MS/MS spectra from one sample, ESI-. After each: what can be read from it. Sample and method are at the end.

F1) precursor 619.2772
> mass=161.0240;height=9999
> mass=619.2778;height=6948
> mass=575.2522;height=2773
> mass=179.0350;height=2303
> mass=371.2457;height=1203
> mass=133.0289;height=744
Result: Ion C32H43O12-, likely [M-H]- of C32H44O12; structure open. Retention 4.2 min. Collision energy 30.
Peak formulas, by exact mass: 133.0289 C8H5O2- | 161.0240 C9H5O3- | 179.0350 C9H7O4- | 619.2778 C32H43O12- (precursor)

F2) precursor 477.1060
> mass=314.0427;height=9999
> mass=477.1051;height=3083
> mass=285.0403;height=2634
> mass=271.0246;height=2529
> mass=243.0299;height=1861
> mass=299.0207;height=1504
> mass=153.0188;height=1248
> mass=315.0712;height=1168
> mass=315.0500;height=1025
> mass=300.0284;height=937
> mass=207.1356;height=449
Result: Putatively Isorhamnetin-3-O-glucoside (C22H22O12, [M-H]-): COc1cc(-c2oc3cc(O)cc(O)c3c(=O)c2OC2OC(CO)C(O)C(O)C2O)ccc1O Stereochemistry is not determined. Retention 4.0 min. Collision energy 30.
Peak formulas, by exact mass: 243.0299 C13H7O5- | 285.0403 C15H9O6- | 314.0427 C16H10O7-• | 315.0500 C16H11O7- | 477.1051 C22H21O12- (precursor)

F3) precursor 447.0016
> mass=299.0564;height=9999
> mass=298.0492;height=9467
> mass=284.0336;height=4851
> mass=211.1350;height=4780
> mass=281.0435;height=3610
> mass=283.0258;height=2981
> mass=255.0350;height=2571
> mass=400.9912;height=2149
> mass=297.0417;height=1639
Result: Ion formula C17H12NaO11S-; adduct and structure open. Likely class: Flavonoids. Another ion of the same compound would help confirm this. Retention 4.3 min. Collision energy 30.
Peak formulas, by exact mass: 281.0435 C14H10NaO5- | 284.0336 C15H8O6-• | 298.0492 C16H10O6-• | 299.0564 C16H11O6-

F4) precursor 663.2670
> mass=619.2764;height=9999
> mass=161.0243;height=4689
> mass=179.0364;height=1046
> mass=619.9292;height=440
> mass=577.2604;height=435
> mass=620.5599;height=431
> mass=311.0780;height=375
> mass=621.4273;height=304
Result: Ion C33H43O14-, likely [M-H]- of C33H44O14; structure open. Retention 4.2 min. Collision energy 30.
Peak formulas, by exact mass: 161.0243 C9H5O3- | 619.2764 C32H43O12-

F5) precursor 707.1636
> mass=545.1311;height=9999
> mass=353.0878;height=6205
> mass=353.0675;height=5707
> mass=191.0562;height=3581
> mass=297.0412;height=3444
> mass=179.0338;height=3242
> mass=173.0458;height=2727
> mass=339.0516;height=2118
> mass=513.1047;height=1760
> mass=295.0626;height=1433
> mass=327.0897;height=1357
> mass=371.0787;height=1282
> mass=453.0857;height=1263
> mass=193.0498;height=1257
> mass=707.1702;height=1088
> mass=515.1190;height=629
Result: Ion formula C35H31O16-; adduct and structure open. Retention 4.0 min. Collision energy 30.
Peak formulas, by exact mass: 173.0458 C7H9O5- | 179.0338 C9H7O4- | 191.0562 C7H11O6- | 193.0498 C10H9O4- | 297.0412 C16H9O6- | 339.0516 C18H11O7- | 353.0675 C19H13O7- | 353.0878 C16H17O9- | 513.1047 C25H21O12- | 515.1190 C25H23O12- | 545.1311 C26H25O13-

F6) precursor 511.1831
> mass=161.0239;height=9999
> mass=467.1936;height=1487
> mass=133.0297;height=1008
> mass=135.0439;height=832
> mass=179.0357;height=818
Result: Ion formula C24H31O12-; adduct and structure open. Retention 4.3 min. Collision energy 30.
Peak formulas, by exact mass: 133.0297 C8H5O2- | 161.0239 C9H5O3- | 179.0357 C9H7O4- | 467.1936 C23H31O10-

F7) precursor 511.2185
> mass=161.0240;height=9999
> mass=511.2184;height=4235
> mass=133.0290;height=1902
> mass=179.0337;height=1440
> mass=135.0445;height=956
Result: Ion C25H35O11-, likely [M-H]- of C25H36O11; structure open. Retention 4.1 min. Collision energy 30.
Peak formulas, by exact mass: 133.0290 C8H5O2- | 135.0445 C8H7O2- | 161.0240 C9H5O3- | 511.2184 C25H35O11- (precursor)

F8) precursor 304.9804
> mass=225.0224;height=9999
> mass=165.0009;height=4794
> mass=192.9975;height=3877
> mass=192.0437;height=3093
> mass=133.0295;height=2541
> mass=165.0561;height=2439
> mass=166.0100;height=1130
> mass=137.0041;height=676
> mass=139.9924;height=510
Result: Ion C10H9O7S2-, likely [M-H]- of C10H10O7S2; structure open. Retention 4.0 min. Collision energy 30.
Peak formulas, by exact mass: 133.0295 C8H5O2- | 165.0009 C8H5O2S- | 165.0561 C9H9O3- | 166.0100 C8H6O2S-• | 225.0224 C10H9O4S-

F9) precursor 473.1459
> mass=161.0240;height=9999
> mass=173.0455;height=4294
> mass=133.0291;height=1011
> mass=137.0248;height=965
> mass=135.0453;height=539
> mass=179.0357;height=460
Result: Ion formula C24H25O10-; adduct and structure open. Retention 4.0 min. Collision energy 30.
Peak formulas, by exact mass: 133.0291 C8H5O2- | 135.0453 C8H7O2- | 137.0248 C7H5O3- | 161.0240 C9H5O3- | 173.0455 C7H9O5- | 179.0357 C9H7O4-

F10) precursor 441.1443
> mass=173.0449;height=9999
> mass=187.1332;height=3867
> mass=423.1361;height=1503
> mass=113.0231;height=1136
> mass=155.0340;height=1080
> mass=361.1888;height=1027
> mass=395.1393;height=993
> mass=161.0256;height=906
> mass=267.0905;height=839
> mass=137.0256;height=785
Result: Ion formula C17H29O11S-; adduct and structure open. Likely class: Organooxygen compounds. Retention 4.0 min. Collision energy 30.
Peak formulas, by exact mass: 155.0340 C7H7O4- | 173.0449 C7H9O5- | 187.1332 C10H19O3- | 267.0905 C10H19O6S- | 395.1393 C16H27O9S-

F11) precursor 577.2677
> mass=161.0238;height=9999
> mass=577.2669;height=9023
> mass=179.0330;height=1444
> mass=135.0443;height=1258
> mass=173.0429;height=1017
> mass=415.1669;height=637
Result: Ion C30H41O11-, likely [M-H]- of C30H42O11; structure open. Retention 4.2 min. Collision energy 30.
Peak formulas, by exact mass: 135.0443 C8H7O2- | 161.0238 C9H5O3- | 577.2669 C30H41O11- (precursor)

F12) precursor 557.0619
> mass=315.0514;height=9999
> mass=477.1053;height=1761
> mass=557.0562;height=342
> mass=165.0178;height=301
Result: Ion C22H21O15S-, likely [M-H]- of C22H22O15S; structure open. Retention 4.0 min. Collision energy 30.
Peak formulas, by exact mass: 315.0514 C16H11O7- | 477.1053 C22H21O12- | 557.0562 C22H21O15S- (precursor)

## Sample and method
Organism or sample type: Ipomoea batatas
Instrument: Shimadzu LCMS-9030
Preparation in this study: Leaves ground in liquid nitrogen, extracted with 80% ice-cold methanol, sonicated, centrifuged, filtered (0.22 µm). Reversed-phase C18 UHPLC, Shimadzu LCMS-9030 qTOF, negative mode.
Study design: Leaf metabolite profiles of four sweet potato cultivars grown in a randomized block trial in South Africa were compared by untargeted LC-MS. The aim was to find biochemical differences between cultivars.
Sample metadata: strain: Blesbok; extract: 80% methanol; method: reversed-phase C18, negative mode, Shimadzu LCMS-9030 qTOF; material: leaves
Data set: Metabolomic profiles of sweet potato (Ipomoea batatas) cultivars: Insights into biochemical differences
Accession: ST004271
